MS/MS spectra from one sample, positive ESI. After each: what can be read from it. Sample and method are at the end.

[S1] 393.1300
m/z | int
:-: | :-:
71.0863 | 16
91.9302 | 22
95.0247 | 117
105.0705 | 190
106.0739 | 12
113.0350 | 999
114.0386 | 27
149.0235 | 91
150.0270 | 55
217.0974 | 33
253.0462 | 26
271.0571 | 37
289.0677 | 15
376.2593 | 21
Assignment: C18H21N2O8+; most likely C18H20N2O8 as [M+H]+. No structure assigned. Estimated probability 0.95. Eluted at 96 s.
Ranked candidates for C18H20N2O8 [M+H]+: CC(c1ccccc1)n1cncc1C(=O)OC1OC(C(=O)O)C(O)C(O)C1O (in silico) (0.14); none of these (0.86)
Peak assignments: m/z 95.0247 C4H3N2O+; m/z 105.0705 C8H9+; m/z 113.0350 C4H5N2O2+; m/z 149.0235 C8H5O3+

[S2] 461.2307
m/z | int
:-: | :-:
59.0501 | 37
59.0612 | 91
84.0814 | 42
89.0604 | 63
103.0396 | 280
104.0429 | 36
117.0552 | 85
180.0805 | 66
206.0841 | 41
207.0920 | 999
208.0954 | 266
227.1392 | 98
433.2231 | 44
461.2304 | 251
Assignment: C25H29N6O3+; most likely C25H28N6O3 as [M+H]+. No structure assigned. Class: Benzene and substituted derivatives. Estimated probability 0.92. Eluted at 102 s.
Ranked candidates for C25H28N6O3 [M+H]+: CC(O)CCC1=NC2(CCC(O)C2)C(=O)N1Cc1ccc(-c2ccccc2-c2nn[nH]n2)cc1 (0.22); none of these (0.78)
Peak assignments: m/z 59.0612 C2H7N2+; m/z 84.0814 C5H10N+; m/z 103.0396 C4H7O3+; m/z 117.0552 C5H9O3+; m/z 180.0805 C13H10N+; m/z 207.0920 C14H11N2+; m/z 227.1392 C11H19N2O3+; m/z 461.2304 C25H29N6O3+ (precursor)

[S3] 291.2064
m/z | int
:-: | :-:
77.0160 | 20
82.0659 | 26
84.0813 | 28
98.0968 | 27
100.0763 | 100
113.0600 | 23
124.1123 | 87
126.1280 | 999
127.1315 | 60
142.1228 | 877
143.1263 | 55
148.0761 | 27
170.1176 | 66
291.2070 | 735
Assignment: C17H27N2O2+; most likely C17H26N2O2 as [M+H]+. No structure assigned. Estimated probability 0.93. Eluted at 114 s.
Peak assignments: m/z 100.0763 C5H10NO+; m/z 124.1123 C8H14N+; m/z 126.1280 C8H16N+; m/z 142.1228 C8H16NO+; m/z 170.1176 C9H16NO2+; m/z 291.2070 C17H27N2O2+ (precursor)

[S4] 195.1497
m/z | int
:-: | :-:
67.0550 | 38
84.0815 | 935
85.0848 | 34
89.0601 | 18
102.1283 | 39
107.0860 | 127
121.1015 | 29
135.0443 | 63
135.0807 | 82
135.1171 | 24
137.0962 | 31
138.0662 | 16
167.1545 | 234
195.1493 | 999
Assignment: Ion formula C11H19N2O+; adduct and structure open. Estimated probability 0.99. Eluted at 114 s.
Peak assignments: m/z 67.0550 C5H7+; m/z 84.0815 C5H10N+; m/z 102.1283 C6H16N+; m/z 107.0860 C8H11+; m/z 135.0807 C9H11O+; m/z 167.1545 C10H19N2+; m/z 195.1493 C11H19N2O+ (precursor)

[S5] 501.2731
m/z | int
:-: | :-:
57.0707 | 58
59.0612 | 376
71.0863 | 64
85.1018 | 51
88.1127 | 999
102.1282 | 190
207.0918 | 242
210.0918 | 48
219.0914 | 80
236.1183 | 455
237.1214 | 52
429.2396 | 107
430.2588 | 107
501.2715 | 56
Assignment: C27H33N8O2+; most likely C27H32N8O2 as [M+H]+. No structure assigned. Estimated probability 0.91. Eluted at 119 s.
Peak assignments: m/z 57.0707 C4H9+; m/z 59.0612 C2H7N2+; m/z 71.0863 C5H11+; m/z 85.1018 C6H13+; m/z 88.1127 C5H14N+; m/z 102.1282 C6H16N+; m/z 207.0918 C14H11N2+; m/z 210.0918 C14H12NO+; m/z 219.0914 C15H11N2+; m/z 236.1183 C15H14N3+; m/z 429.2396 C25H29N6O+; m/z 430.2588 C26H32N5O+; m/z 501.2715 C27H33N8O2+ (precursor)

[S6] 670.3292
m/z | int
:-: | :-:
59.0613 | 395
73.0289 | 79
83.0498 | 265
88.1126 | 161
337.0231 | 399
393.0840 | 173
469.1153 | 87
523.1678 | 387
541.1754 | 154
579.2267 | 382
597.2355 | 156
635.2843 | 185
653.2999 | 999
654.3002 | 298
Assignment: Level 4: C35H41FN9O4+. Eluted at 164 s.
Peak assignments: m/z 59.0613 C2H7N2+; m/z 73.0289 C3H5O2+; m/z 83.0498 C5H7O+; m/z 88.1126 C5H14N+; m/z 469.1153 C23H14FN8O3+; m/z 541.1754 C27H22FN8O4+; m/z 597.2355 C31H30FN8O4+; m/z 653.2999 C35H38FN8O4+; m/z 654.3002 C34H37FN9O4+

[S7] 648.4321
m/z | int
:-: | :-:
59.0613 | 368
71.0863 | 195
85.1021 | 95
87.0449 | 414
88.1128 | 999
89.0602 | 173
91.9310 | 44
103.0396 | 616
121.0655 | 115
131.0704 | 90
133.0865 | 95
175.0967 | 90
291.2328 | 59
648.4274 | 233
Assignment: Ion formula C33H62NO11+; adduct and structure open. Estimated probability 0.97. Eluted at 176 s.
Peak assignments: m/z 71.0863 C5H11+; m/z 85.1021 C6H13+; m/z 87.0449 C4H7O2+; m/z 89.0602 C4H9O2+; m/z 103.0396 C4H7O3+; m/z 121.0655 C8H9O+; m/z 131.0704 C6H11O3+; m/z 133.0865 C6H13O3+; m/z 175.0967 C8H15O4+; m/z 291.2328 C19H31O2+; m/z 648.4274 C33H62NO11+ (precursor)

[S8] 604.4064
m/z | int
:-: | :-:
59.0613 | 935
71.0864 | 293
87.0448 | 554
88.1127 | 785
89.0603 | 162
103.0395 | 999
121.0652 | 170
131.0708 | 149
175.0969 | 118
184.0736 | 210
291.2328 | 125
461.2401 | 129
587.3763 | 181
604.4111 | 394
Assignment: Ion formula C31H58NO10+; adduct and structure open. Estimated probability 0.98. Eluted at 178 s.
Peak assignments: m/z 71.0864 C5H11+; m/z 87.0448 C4H7O2+; m/z 89.0603 C4H9O2+; m/z 103.0395 C4H7O3+; m/z 121.0652 C8H9O+; m/z 131.0708 C6H11O3+; m/z 175.0969 C8H15O4+; m/z 291.2328 C19H31O2+; m/z 461.2401 C22H37O10+; m/z 604.4111 C31H58NO10+ (precursor)

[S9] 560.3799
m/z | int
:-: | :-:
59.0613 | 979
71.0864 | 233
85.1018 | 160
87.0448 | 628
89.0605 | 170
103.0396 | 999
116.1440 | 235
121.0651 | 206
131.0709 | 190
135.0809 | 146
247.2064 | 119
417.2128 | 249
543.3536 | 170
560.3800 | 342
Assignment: Ion formula C29H54NO9+; adduct and structure open. Estimated probability 0.99. Eluted at 181 s.
Peak assignments: m/z 71.0864 C5H11+; m/z 85.1018 C6H13+; m/z 87.0448 C4H7O2+; m/z 89.0605 C4H9O2+; m/z 103.0396 C4H7O3+; m/z 121.0651 C8H9O+; m/z 131.0709 C6H11O3+; m/z 135.0809 C9H11O+; m/z 247.2064 C17H27O+; m/z 417.2128 C20H33O9+; m/z 543.3536 C29H51O9+; m/z 560.3800 C29H54NO9+ (precursor)

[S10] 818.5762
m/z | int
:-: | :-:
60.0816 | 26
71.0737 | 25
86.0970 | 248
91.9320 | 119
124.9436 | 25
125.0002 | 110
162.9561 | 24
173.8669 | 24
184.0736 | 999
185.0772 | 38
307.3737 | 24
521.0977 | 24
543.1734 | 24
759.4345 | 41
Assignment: C47H81NO8P+; most likely C47H80NO8P as [M+H]+. No structure assigned. Class: Glycerophospholipids. Estimated probability 0.91. Eluted at 670 s.
Peak assignments: m/z 86.0970 C5H12N+; m/z 125.0002 C2H6O4P+; m/z 184.0736 C5H15NO4P+

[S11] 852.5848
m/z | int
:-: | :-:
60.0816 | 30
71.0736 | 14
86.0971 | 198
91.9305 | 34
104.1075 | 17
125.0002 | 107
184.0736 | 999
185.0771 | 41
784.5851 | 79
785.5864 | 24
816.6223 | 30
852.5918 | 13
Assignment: Unassigned. Eluted at 699 s.

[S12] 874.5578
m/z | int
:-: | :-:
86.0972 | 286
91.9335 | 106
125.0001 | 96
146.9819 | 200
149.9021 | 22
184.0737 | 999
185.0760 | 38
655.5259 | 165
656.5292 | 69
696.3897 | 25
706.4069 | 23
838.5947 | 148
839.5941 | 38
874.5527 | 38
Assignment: Ion formula C47H82NNaO10P+; adduct and structure open. Class: Glycerophospholipids. Another ion of the same compound would help confirm this. Estimated probability 0.96. Eluted at 715 s.
Peak assignments: m/z 86.0972 C5H12N+; m/z 146.9819 C2H5NaO4P+; m/z 874.5527 C47H82NNaO10P+ (precursor)

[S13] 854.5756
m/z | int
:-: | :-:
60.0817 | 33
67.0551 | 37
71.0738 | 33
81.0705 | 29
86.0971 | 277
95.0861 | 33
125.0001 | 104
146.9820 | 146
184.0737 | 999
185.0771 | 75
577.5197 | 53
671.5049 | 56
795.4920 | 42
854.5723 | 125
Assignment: Lipid PC 42:10 (C50H80NO8P, [M+H]+); chains and positions are not fixed. Estimated probability 0.95. Eluted at 726 s.
Peak assignments: m/z 86.0971 C5H12N+; m/z 125.0001 C2H6O4P+; m/z 184.0737 C5H15NO4P+; m/z 577.5197 C37H69O4+; m/z 854.5723 C50H81NO8P+ (precursor)

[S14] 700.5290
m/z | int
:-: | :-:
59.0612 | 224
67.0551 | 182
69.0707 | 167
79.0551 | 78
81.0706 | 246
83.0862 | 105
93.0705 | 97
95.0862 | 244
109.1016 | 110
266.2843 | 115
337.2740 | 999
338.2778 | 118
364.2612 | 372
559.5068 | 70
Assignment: C39H75NO7P+; most likely C39H74NO7P as [M+H]+. No structure assigned. Class: Glycerophospholipids. Estimated probability 0.98. Eluted at 771 s.
Peak assignments: m/z 67.0551 C5H7+; m/z 69.0707 C5H9+; m/z 79.0551 C6H7+; m/z 81.0706 C6H9+; m/z 83.0862 C6H11+; m/z 93.0705 C7H9+; m/z 95.0862 C7H11+; m/z 109.1016 C8H13+; m/z 266.2843 C18H36N+; m/z 337.2740 C21H37O3+; m/z 364.2612 C18H39NO4P+

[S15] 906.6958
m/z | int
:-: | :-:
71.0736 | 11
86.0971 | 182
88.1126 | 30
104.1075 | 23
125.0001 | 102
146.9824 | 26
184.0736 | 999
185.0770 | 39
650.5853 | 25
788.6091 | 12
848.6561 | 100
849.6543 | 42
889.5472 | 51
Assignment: Tentative composition C53H97NO8P+. Eluted at 810 s.
Peak assignments: m/z 86.0971 C5H12N+; m/z 125.0001 C2H6O4P+; m/z 184.0736 C5H15NO4P+; m/z 848.6561 C50H91NO7P+

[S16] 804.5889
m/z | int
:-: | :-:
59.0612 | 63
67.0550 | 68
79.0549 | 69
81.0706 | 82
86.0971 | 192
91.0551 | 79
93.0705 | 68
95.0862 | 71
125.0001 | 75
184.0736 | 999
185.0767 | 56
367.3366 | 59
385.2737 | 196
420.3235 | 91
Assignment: Ion formula C47H83NO7P+; adduct and structure open. Class: Glycerophospholipids. Estimated probability 0.99. Eluted at 821 s.
Peak assignments: m/z 67.0550 C5H7+; m/z 79.0549 C6H7+; m/z 81.0706 C6H9+; m/z 86.0971 C5H12N+; m/z 91.0551 C7H7+; m/z 93.0705 C7H9+; m/z 95.0862 C7H11+; m/z 125.0001 C2H6O4P+; m/z 184.0736 C5H15NO4P+; m/z 367.3366 C27H43+; m/z 420.3235 C22H47NO4P+

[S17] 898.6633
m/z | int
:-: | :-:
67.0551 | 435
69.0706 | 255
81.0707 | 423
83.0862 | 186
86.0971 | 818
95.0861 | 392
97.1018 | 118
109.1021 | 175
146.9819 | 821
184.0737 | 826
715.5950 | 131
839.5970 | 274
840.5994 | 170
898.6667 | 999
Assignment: Ion formula C52H94NNaO7P+; adduct and structure open. Class: Glycerophospholipids. Another ion of the same compound would help confirm this. Estimated probability 0.95. Eluted at 833 s.
Peak assignments: m/z 67.0551 C5H7+; m/z 69.0706 C5H9+; m/z 81.0707 C6H9+; m/z 83.0862 C6H11+; m/z 86.0971 C5H12N+; m/z 95.0861 C7H11+; m/z 97.1018 C7H13+; m/z 109.1021 C8H13+; m/z 146.9819 C2H5NaO4P+; m/z 839.5970 C49H85NaO7P+; m/z 898.6667 C52H94NNaO7P+ (precursor)

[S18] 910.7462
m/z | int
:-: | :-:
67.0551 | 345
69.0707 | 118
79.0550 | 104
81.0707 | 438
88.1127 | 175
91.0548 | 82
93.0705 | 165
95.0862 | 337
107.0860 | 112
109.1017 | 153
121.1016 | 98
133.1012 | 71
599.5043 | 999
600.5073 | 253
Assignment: Tentative composition C57H100NO7+. Eluted at 915 s.
Peak assignments: m/z 67.0551 C5H7+; m/z 69.0707 C5H9+; m/z 79.0550 C6H7+; m/z 81.0707 C6H9+; m/z 91.0548 C7H7+; m/z 93.0705 C7H9+; m/z 95.0862 C7H11+; m/z 107.0860 C8H11+; m/z 109.1017 C8H13+; m/z 121.1016 C9H13+; m/z 133.1012 C10H13+; m/z 599.5043 C39H67O4+

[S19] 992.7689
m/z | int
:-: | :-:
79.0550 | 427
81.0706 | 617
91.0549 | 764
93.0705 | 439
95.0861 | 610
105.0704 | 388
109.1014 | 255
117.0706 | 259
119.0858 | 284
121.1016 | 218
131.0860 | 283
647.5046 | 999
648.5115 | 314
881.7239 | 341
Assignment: Ion formula C65H102NO6+; adduct and structure open. Class: Glycerolipids. Estimated probability 1.00. Eluted at 922 s.
Peak assignments: m/z 79.0550 C6H7+; m/z 81.0706 C6H9+; m/z 91.0549 C7H7+; m/z 93.0705 C7H9+; m/z 95.0861 C7H11+; m/z 105.0704 C8H9+; m/z 109.1014 C8H13+; m/z 117.0706 C9H9+; m/z 119.0858 C9H11+; m/z 121.1016 C9H13+; m/z 131.0860 C10H11+; m/z 647.5046 C43H67O4+; m/z 648.5115 C46H66NO+; m/z 881.7239 C63H93O2+

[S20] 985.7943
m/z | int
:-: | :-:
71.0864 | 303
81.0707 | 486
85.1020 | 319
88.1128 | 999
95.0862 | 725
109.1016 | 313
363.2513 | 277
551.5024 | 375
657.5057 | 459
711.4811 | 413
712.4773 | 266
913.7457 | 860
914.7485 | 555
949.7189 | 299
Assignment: Ion formula C63H105N2O6+; adduct and structure open. Another ion of the same compound would help confirm this. Estimated probability 0.96. Eluted at 936 s.
Peak assignments: m/z 71.0864 C5H11+; m/z 81.0707 C6H9+; m/z 85.1020 C6H13+; m/z 88.1128 C5H14N+; m/z 95.0862 C7H11+; m/z 109.1016 C8H13+; m/z 363.2513 C17H35N2O6+; m/z 551.5024 C35H67O4+; m/z 657.5057 C43H65N2O3+; m/z 913.7457 C59H97N2O5+; m/z 914.7485 C63H96NO3+

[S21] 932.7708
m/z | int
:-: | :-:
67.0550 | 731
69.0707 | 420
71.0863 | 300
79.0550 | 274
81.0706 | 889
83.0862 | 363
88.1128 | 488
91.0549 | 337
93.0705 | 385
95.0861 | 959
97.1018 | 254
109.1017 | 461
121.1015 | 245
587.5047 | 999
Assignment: Ion formula C60H102NO6+; adduct and structure open. Class: Glycerolipids. Estimated probability 0.94. Eluted at 944 s.
Peak assignments: m/z 67.0550 C5H7+; m/z 69.0707 C5H9+; m/z 71.0863 C5H11+; m/z 79.0550 C6H7+; m/z 81.0706 C6H9+; m/z 83.0862 C6H11+; m/z 91.0549 C7H7+; m/z 93.0705 C7H9+; m/z 95.0861 C7H11+; m/z 97.1018 C7H13+; m/z 109.1017 C8H13+; m/z 121.1015 C9H13+; m/z 587.5047 C38H67O4+

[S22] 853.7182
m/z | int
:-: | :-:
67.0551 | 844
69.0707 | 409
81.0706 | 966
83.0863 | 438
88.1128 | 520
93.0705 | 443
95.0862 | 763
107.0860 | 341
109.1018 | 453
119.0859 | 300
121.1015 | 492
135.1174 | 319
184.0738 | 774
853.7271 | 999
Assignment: Level 4: C50H98N2O6P+. Eluted at 952 s.
Peak assignments: m/z 67.0551 C5H7+; m/z 69.0707 C5H9+; m/z 81.0706 C6H9+; m/z 83.0863 C6H11+; m/z 88.1128 C5H14N+; m/z 93.0705 C7H9+; m/z 95.0862 C7H11+; m/z 107.0860 C8H11+; m/z 109.1018 C8H13+; m/z 119.0859 C9H11+; m/z 121.1015 C9H13+; m/z 135.1174 C10H15+; m/z 184.0738 C5H15NO4P+; m/z 853.7271 C50H98N2O6P+ (precursor)

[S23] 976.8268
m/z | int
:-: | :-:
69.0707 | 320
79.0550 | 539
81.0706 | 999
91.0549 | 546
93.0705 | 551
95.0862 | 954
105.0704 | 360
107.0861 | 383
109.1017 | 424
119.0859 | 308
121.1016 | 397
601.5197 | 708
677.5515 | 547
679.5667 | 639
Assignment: C63H110NO6+; most likely C63H106O6 as [M+NH4]+. No structure assigned. Class: Glycerolipids. Estimated probability 0.98. Eluted at 978 s.
Peak assignments: m/z 69.0707 C5H9+; m/z 79.0550 C6H7+; m/z 81.0706 C6H9+; m/z 91.0549 C7H7+; m/z 93.0705 C7H9+; m/z 95.0862 C7H11+; m/z 105.0704 C8H9+; m/z 107.0861 C8H11+; m/z 109.1017 C8H13+; m/z 119.0859 C9H11+; m/z 121.1016 C9H13+; m/z 601.5197 C39H69O4+; m/z 677.5515 C45H73O4+; m/z 679.5667 C45H75O4+

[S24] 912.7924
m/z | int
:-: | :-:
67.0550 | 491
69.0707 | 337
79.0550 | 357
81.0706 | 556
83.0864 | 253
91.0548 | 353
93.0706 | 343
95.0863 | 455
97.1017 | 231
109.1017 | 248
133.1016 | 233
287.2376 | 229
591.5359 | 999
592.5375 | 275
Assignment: C58H106NO6+; most likely C58H102O6 as [M+NH4]+. No structure assigned. Class: Glycerolipids. Estimated probability 0.97. Eluted at 989 s.
Peak assignments: m/z 67.0550 C5H7+; m/z 69.0707 C5H9+; m/z 79.0550 C6H7+; m/z 81.0706 C6H9+; m/z 83.0864 C6H11+; m/z 91.0548 C7H7+; m/z 93.0706 C7H9+; m/z 95.0863 C7H11+; m/z 97.1017 C7H13+; m/z 109.1017 C8H13+; m/z 133.1016 C10H13+; m/z 287.2376 C20H31O+; m/z 591.5359 C38H71O4+

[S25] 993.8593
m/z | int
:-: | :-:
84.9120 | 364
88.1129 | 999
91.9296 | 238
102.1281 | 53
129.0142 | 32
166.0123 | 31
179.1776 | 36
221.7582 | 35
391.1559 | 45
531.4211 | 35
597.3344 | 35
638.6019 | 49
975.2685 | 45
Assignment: Ion formula C63H113N2O6+; adduct and structure open. Another ion of the same compound would help confirm this. Estimated probability 0.96. Eluted at 995 s.
Peak assignments: m/z 88.1129 C5H14N+; m/z 102.1281 C6H16N+

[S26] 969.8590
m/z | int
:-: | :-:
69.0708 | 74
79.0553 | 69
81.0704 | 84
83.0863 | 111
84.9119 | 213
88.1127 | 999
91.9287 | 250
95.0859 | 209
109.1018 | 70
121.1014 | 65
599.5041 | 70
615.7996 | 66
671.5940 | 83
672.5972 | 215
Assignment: Ion formula C61H113N2O6+; adduct and structure open. Another ion of the same compound would help confirm this. Estimated probability 0.94. Eluted at 1012 s.
Peak assignments: m/z 69.0708 C5H9+; m/z 79.0553 C6H7+; m/z 81.0704 C6H9+; m/z 83.0863 C6H11+; m/z 88.1127 C5H14N+; m/z 95.0859 C7H11+; m/z 109.1018 C8H13+; m/z 121.1014 C9H13+; m/z 671.5940 C39H79N2O6+; m/z 672.5972 C43H78NO4+

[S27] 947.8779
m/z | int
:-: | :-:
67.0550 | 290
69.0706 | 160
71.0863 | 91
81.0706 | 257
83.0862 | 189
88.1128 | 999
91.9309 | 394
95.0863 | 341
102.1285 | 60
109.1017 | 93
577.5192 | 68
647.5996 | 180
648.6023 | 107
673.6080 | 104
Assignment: Ion formula C59H115N2O6+; adduct and structure open. Another ion of the same compound would help confirm this. Estimated probability 0.92. Eluted at 1043 s.
Peak assignments: m/z 67.0550 C5H7+; m/z 69.0706 C5H9+; m/z 71.0863 C5H11+; m/z 81.0706 C6H9+; m/z 83.0862 C6H11+; m/z 88.1128 C5H14N+; m/z 95.0863 C7H11+; m/z 102.1285 C6H16N+; m/z 109.1017 C8H13+; m/z 673.6080 C39H81N2O6+

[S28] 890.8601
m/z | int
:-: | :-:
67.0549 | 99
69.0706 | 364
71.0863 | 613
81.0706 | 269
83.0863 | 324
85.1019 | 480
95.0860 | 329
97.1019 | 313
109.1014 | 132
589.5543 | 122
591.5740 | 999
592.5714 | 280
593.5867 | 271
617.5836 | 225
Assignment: Ion formula C57H112NO5+; adduct and structure open. Class: Glycerolipids. Estimated probability 0.98. Eluted at 1049 s.
Peak assignments: m/z 67.0549 C5H7+; m/z 69.0706 C5H9+; m/z 71.0863 C5H11+; m/z 81.0706 C6H9+; m/z 83.0863 C6H11+; m/z 85.1019 C6H13+; m/z 95.0860 C7H11+; m/z 97.1019 C7H13+; m/z 109.1014 C8H13+; m/z 589.5543 C39H73O3+; m/z 591.5740 C39H75O3+; m/z 592.5714 C38H74NO3+; m/z 593.5867 C39H77O3+

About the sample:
Species: Homo sapiens
Instrument: Q-Exactive
Preparation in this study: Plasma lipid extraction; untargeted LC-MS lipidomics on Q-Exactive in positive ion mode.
Method: positive mode LC-MS, Q-Exactive
Clinical group: early-stage lung cancer
Material: plasma
Title: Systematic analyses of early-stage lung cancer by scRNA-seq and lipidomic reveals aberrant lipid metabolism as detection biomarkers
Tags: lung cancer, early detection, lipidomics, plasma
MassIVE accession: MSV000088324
